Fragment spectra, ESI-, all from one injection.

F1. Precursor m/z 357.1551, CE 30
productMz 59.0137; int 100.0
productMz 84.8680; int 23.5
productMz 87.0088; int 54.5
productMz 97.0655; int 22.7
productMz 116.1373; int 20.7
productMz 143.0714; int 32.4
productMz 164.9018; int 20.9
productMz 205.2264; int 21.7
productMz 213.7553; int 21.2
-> The ion is C17H25O8-. Estimated probability 0.96. Retention 15.9 min.

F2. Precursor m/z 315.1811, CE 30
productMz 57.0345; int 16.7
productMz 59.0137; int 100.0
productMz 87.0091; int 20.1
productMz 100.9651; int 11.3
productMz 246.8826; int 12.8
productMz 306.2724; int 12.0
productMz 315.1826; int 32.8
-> The ion is C16H27O6-. Estimated probability 0.99. Retention 15.9 min.

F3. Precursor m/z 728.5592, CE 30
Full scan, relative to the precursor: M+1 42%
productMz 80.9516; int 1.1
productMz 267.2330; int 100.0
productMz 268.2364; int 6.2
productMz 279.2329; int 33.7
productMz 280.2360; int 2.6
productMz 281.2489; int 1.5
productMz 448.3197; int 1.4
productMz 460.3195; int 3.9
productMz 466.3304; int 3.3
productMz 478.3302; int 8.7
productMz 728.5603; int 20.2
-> The ion is C41H79NO7P-. Class: Glycerophospholipids. Estimated probability 1.00. Retention 15.9 min.

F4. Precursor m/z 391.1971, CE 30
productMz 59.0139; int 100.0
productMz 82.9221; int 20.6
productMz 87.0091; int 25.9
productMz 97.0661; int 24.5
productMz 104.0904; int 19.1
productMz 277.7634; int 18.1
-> The ion is C18H31O9-. Estimated probability 0.93. Retention 15.9 min.

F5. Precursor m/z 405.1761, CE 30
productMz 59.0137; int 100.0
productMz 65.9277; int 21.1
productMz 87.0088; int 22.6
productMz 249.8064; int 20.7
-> The ion is C18H29O10-. Estimated probability 0.90. Retention 15.9 min.

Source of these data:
Sample origin: Caenorhabditis elegans
Mass spectrometer: Thermo Orbitrap ID-X Tribrid
Method: negative mode lipidomics, C18
Genotype: osm-8(dr170) mutant
Time: day 1 adult
Material: whole worms (day 1 adults)
Medium: NGM plates with OP50, 51 mM NaCl
Run details: sample source: C.Elegans tissue
Study: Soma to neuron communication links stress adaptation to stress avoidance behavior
